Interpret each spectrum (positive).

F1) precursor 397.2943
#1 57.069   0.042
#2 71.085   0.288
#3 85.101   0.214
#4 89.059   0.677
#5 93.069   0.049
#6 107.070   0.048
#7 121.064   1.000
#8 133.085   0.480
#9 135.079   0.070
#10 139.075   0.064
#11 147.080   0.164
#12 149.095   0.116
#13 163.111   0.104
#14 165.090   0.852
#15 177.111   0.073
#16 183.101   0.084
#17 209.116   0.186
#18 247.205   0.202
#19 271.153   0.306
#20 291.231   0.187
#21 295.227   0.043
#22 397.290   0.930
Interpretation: Not annotated. Elutes at 10.0 min.

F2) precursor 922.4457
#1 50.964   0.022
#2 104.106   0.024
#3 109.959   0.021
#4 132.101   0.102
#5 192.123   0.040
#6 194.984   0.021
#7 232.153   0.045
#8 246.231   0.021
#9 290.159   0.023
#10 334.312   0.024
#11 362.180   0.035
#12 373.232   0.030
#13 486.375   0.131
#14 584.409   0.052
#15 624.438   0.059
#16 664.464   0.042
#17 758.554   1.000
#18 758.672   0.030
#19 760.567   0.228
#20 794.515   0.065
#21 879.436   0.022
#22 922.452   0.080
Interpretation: Unassigned. Elutes at 12.4 min.

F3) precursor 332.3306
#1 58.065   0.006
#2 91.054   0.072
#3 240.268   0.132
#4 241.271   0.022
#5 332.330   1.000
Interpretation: Benzyl-dimethyl-tetradecylammonium, CCCCCCCCCCCCCC[N+](C)(C)Cc1ccccc1 or a close isomer (C23H42N, [M]+). Elutes at 9.2 min.
Peak formulas, by exact mass: 332.330: C23H42N+ (precursor); 240.268: C16H34N+ (C7H8 lost); 91.054: C7H7+; 58.065: C3H8N+
Possible structures for C23H42N [M]+ (probability): Benzyl-dimethyl-tetradecylammonium, CCCCCCCCCCCCCC[N+](C)(C)Cc1ccccc1: 0.95; other: 0.05

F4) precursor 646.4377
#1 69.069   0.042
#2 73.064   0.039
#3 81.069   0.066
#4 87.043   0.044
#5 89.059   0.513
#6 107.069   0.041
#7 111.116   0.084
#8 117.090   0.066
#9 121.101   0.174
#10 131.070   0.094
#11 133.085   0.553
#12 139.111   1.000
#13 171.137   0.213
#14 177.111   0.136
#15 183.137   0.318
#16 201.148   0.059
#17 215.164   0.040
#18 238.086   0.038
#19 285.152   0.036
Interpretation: Ion C30H64NO13+, likely [M+NH4]+ of C30H60O13; structure open. Class: Fatty Acyls. Elutes at 7.6 min.
Peak formulas, by exact mass: 215.164: C12H23O3+; 201.148: C11H21O3+; 183.137: C11H19O2+; 177.111: C8H17O4+; 171.137: C10H19O2+; 139.111: C9H15O+; 133.085: C6H13O3+; 131.070: C6H11O3+; 121.101: C9H13+; 117.090: C6H13O2+; 111.116: C8H15+; 107.069: C4H11O3+; 89.059: C4H9O2+; 87.043: C4H7O2+; 81.069: C6H9+; 69.069: C5H9+

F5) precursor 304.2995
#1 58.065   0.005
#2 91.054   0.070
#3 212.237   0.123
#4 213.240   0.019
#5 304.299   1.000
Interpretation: Benzododecinium, CCCCCCCCCCCC[N+](C)(C)Cc1ccccc1 or a close isomer (C21H38N, [M]+). Class: Benzene and substituted derivatives. Elutes at 8.8 min.
Peak formulas, by exact mass: 304.299: C21H38N+ (precursor); 212.237: C14H30N+ (C7H8 lost); 91.054: C7H7+; 58.065: C3H8N+
Possible structures for C21H38N [M]+ (probability): Benzododecinium, CCCCCCCCCCCC[N+](C)(C)Cc1ccccc1: 0.97; other: 0.03

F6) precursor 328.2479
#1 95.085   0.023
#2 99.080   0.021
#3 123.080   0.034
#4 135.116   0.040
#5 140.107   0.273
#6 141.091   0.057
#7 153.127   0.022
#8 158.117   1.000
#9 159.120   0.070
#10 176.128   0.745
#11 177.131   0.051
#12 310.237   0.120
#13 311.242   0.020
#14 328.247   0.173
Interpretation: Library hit: CC(C)CC1NC(=O)CCCCCCCC(C)OC(=O)CC1O; C18H33NO4; [M+H]+. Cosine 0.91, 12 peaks. Elutes at 7.8 min.
Peak formulas, by exact mass: 328.247: C18H34NO4+ (precursor); 310.237: C18H32NO3+ (H2O lost); 176.128: C8H18NO3+; 158.117: C8H16NO2+; 140.107: C8H14NO+; 135.116: C10H15+; 123.080: C8H11O+

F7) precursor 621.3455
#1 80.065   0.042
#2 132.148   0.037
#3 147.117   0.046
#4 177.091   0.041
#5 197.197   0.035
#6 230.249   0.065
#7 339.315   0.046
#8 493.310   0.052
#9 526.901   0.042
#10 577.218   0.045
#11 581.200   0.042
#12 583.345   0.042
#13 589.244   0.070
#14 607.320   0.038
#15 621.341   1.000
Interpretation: No confident match or formula. Elutes at 7.9 min.

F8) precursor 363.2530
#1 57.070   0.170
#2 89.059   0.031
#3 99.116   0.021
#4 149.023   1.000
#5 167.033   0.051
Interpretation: Ion C22H35O4+, likely [M+H]+ of C22H34O4; structure open. Elutes at 10.9 min.
Peak formulas, by exact mass: 167.033: C8H7O4+; 149.023: C8H5O3+; 57.070: C4H9+
Possible structures for C22H34O4 [M+H]+ (probability): Diisoheptyl phthalate, CC(C)CCCCOC(=O)c1ccccc1C(=O)OCCCCC(C)C: 0.20; Diheptyl phthalate, CCCCCCCOC(=O)c1ccccc1C(=O)OCCCCCCC: 0.20; bis(2,4-dimethylpentan-3-yl) benzene-1,2-dicarboxylate, CC(C)C(OC(=O)c1ccccc1C(=O)OC(C(C)C)C(C)C)C(C)C: 0.05; other: 0.55

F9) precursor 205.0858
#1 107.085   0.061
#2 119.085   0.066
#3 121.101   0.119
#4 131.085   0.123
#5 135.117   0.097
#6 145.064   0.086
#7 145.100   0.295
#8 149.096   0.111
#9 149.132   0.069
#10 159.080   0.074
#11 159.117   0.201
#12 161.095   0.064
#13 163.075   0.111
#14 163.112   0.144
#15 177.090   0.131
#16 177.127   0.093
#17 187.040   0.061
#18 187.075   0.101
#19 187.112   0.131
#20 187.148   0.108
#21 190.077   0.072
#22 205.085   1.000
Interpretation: The ion is C12H13O3+. Possibly formed in the source. Elutes at 9.7 min.
Peak formulas, by exact mass: 205.085: C12H13O3+ (precursor); 187.075: C12H11O2+ (H2O lost); 177.090: C11H13O2+ (CO lost); 163.075: C10H11O2+ (C2H2O lost); 161.095: C11H13O+ (CO2 lost); 159.080: C11H11O+ (CH2O2 lost); 149.096: C10H13O+ (C2O2 lost); 145.064: C10H9O+ (C2H4O2 lost); 131.085: C10H11+ (C2H2O3 lost); 121.101: C9H13+ (C3O3 lost); 119.085: C9H11+ (C3H2O3 lost); 107.085: C8H11+ (C4H2O3 lost)

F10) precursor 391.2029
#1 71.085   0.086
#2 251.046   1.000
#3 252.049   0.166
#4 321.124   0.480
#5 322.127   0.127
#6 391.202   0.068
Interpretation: Ion C22H32O4P+, likely [M+H]+ of C22H31O4P; structure open. Class: Organic phosphoric acids and derivatives. Elutes at 10.0 min.
Peak formulas, by exact mass: 391.202: C22H32O4P+ (precursor); 321.124: C17H22O4P+ (C5H10 lost); 251.046: C12H12O4P+; 71.085: C5H11+
Possible structures for C22H31O4P [M+H]+ (probability): bis[4-(2-methylbutan-2-yl)phenyl] hydrogen phosphate, CCC(C)(C)c1ccc(OP(=O)(O)Oc2ccc(C(C)(C)CC)cc2)cc1: 0.21; Isodecyl diphenyl phosphate, CC(C)CCCCCCCOP(=O)(Oc1ccccc1)Oc1ccccc1: 0.04; other: 0.75

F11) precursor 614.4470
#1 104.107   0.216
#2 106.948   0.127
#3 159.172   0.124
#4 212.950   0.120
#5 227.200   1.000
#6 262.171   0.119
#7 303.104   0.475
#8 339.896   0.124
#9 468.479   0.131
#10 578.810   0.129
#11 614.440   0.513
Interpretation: Unknown. Elutes at 9.8 min.

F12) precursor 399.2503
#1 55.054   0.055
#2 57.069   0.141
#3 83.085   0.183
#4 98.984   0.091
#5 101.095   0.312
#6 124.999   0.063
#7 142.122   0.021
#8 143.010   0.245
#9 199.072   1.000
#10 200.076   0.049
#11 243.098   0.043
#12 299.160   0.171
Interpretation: [M+H]+, C18H39O7P, CCCCOCCOP(=O)(OCCOCCCC)OCCOCCCC, Tri(butoxyethyl)phosphate [level 2]. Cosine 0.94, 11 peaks. Elutes at 9.6 min.
Peak formulas, by exact mass: 299.160: C12H28O6P+; 243.098: C8H20O6P+; 199.072: C6H16O5P+; 143.010: C2H8O5P+; 124.999: C2H6O4P+; 101.095: C6H13O+; 98.984: H4O4P+; 83.085: C6H11+; 57.069: C4H9+

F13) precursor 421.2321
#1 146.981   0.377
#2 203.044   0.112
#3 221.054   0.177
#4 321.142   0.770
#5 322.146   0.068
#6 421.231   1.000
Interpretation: Ion C18H39NaO7P+, likely [M+Na]+ of C18H39O7P; structure open. Elutes at 9.6 min.
Peak formulas, by exact mass: 421.231: C18H39NaO7P+ (precursor); 321.142: C12H27NaO6P+; 221.054: C6H15NaO5P+; 203.044: C6H13NaO4P+; 146.981: C2H5NaO4P+
Possible structures for C18H39O7P [M+Na]+ (probability): Tri(butoxyethyl)phosphate, CCCCOCCOP(=O)(OCCOCCCC)OCCOCCCC: 0.17; other: 0.83

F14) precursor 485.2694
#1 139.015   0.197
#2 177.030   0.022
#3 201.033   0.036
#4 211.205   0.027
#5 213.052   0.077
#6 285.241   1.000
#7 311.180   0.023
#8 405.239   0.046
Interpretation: No confident match or formula. Elutes at 8.6 min.

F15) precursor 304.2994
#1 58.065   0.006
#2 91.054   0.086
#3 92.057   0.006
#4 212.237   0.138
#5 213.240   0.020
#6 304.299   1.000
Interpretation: Benzododecinium, CCCCCCCCCCCC[N+](C)(C)Cc1ccccc1 or a close isomer (C21H38N, [M]+). Elutes at 8.7 min.
Peak formulas, by exact mass: 304.299: C21H38N+ (precursor); 212.237: C14H30N+ (C7H8 lost); 91.054: C7H7+; 58.065: C3H8N+
Possible structures for C21H38N [M]+ (probability): Benzododecinium, CCCCCCCCCCCC[N+](C)(C)Cc1ccccc1: 0.93; other: 0.07

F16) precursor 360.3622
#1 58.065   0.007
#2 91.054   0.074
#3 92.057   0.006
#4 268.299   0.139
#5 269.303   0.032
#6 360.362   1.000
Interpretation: Cetalkonium, CCCCCCCCCCCCCCCC[N+](C)(C)Cc1ccccc1 or a close isomer (C25H46N, [M]+). Class: Benzene and substituted derivatives. Elutes at 9.6 min.
Peak formulas, by exact mass: 360.362: C25H46N+ (precursor); 268.299: C18H38N+ (C7H8 lost); 91.054: C7H7+; 58.065: C3H8N+
Possible structures for C25H46N [M]+ (probability): Cetalkonium, CCCCCCCCCCCCCCCC[N+](C)(C)Cc1ccccc1: 0.97; other: 0.03

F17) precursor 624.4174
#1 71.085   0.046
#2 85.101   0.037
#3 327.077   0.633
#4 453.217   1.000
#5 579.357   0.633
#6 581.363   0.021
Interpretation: Unassigned. Elutes at 12.7 min.

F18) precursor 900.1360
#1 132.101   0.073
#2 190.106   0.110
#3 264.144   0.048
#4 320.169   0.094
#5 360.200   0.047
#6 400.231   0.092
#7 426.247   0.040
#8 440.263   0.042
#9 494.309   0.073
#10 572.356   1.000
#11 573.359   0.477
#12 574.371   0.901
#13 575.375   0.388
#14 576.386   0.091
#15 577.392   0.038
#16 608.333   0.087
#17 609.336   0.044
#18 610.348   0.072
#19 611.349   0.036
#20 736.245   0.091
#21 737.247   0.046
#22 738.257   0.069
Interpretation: Not annotated. Elutes at 9.4 min.

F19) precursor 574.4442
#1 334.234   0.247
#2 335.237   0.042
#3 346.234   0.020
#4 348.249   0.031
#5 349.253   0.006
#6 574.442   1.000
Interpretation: Ion C33H61NNaO5+, likely [M+Na]+ of C33H61NO5; structure open. Elutes at 12.6 min.
Peak formulas, by exact mass: 574.442: C33H61NNaO5+ (precursor); 348.249: C19H35NNaO3+; 346.234: C19H33NNaO3+; 334.234: C18H33NNaO3+
Possible structures for C33H61NO5 [M+Na]+ (probability): CC(C)CCCCCCCC=CCCC(=O)OC(CCCCCCCCCCC(C)C)CC(=O)NCC(=O)O: 0.24; 2-[8-[(Z)-pentadec-9-enoyl]oxyhexadecanoylamino]acetic acid, CCCCCC=CCCCCCCCC(=O)OC(CCCCCCCC)CCCCCCC(=O)NCC(=O)O: 0.13; other: 0.63

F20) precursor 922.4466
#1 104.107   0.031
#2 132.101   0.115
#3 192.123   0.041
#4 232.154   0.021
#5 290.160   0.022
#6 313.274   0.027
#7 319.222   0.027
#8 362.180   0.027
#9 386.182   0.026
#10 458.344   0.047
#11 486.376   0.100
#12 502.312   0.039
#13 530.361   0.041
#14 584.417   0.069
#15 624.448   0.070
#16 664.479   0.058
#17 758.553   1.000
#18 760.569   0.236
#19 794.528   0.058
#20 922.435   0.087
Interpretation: No confident match or formula. Elutes at 11.8 min.

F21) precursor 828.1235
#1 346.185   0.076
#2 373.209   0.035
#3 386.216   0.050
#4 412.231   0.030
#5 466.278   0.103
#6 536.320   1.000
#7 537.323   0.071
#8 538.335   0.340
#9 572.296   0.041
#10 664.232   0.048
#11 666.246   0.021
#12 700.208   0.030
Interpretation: Not annotated. Elutes at 8.3 min.

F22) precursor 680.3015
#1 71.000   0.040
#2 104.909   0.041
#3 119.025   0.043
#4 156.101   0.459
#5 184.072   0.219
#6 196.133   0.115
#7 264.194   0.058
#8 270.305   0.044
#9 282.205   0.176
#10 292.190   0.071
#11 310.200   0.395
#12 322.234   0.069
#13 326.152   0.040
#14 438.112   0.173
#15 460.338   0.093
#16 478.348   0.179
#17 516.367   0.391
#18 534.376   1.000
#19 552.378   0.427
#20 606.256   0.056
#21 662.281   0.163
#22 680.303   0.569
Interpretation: No confident match or formula. Elutes at 8.6 min.

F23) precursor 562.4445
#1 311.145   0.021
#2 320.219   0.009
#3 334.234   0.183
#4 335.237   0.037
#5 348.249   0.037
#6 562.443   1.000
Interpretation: Ion C32H61NNaO5+, likely [M+Na]+ of C32H61NO5; structure open. Class: Carboxylic acids and derivatives. Elutes at 12.7 min.
Peak formulas, by exact mass: 562.443: C32H61NNaO5+ (precursor); 348.249: C19H35NNaO3+; 334.234: C18H33NNaO3+; 320.219: C17H31NNaO3+
Possible structures for C32H61NO5 [M+Na]+ (probability): 2-(8-tetradecanoyloxyhexadecanoylamino)acetic acid, CCCCCCCCCCCCCC(=O)OC(CCCCCCCC)CCCCCCC(=O)NCC(=O)O: 0.14; CC(C)CCCCCCCCCCC(=O)OC(CCCCCCCCCCC(C)C)CC(=O)NCC(=O)O: 0.07; CCCCCCCCCCCCCC(=O)OC(CCCCCCCCCCCCC)CC(=O)NCC(=O)O (in silico): 0.06; other: 0.73

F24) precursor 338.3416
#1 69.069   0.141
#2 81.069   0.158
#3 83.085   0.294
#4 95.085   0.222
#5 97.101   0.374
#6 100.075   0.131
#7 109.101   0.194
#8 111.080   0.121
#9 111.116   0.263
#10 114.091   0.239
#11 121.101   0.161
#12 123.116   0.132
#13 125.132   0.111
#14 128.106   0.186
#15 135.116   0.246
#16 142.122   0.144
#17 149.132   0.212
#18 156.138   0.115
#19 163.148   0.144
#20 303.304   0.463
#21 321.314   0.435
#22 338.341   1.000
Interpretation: [M+H]+ of FA 22:1 amide, C22H43NO; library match, given at the level the spectrum supports. The chain is known only by its carbons and double bonds. Elutes at 11.5 min.
Peak formulas, by exact mass: 338.341: C22H44NO+ (precursor); 321.314: C22H41O+ (NH3 lost); 303.304: C22H39+ (H2O + NH3 lost); 163.148: C12H19+; 156.138: C9H18NO+; 149.132: C11H17+; 142.122: C8H16NO+; 135.116: C10H15+; 128.106: C7H14NO+; 125.132: C9H17+; 123.116: C9H15+; 121.101: C9H13+; 114.091: C6H12NO+; 111.116: C8H15+; 111.080: C7H11O+; 109.101: C8H13+; 100.075: C5H10NO+; 97.101: C7H13+; 95.085: C7H11+; 83.085: C6H11+; 81.069: C6H9+

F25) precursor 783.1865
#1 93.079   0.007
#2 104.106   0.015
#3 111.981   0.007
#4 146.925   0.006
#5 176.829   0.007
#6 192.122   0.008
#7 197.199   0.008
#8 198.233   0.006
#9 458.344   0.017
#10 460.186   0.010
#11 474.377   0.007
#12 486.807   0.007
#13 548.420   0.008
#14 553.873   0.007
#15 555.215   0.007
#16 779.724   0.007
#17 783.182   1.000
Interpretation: No confident match or formula. Elutes at 11.7 min.

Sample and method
Source given for the study: environmental samples
MS platform: LTQ Orbitrap Elite
Sample: latitude and longitude as deposited: 32.54 N, 117.13 W; material: seawater or river water; site: Border Field; setting: surf zone; extract: PPL solid-phase extraction; method: LC-MS/MS positive mode, LTQ Orbitrap Elite
Title: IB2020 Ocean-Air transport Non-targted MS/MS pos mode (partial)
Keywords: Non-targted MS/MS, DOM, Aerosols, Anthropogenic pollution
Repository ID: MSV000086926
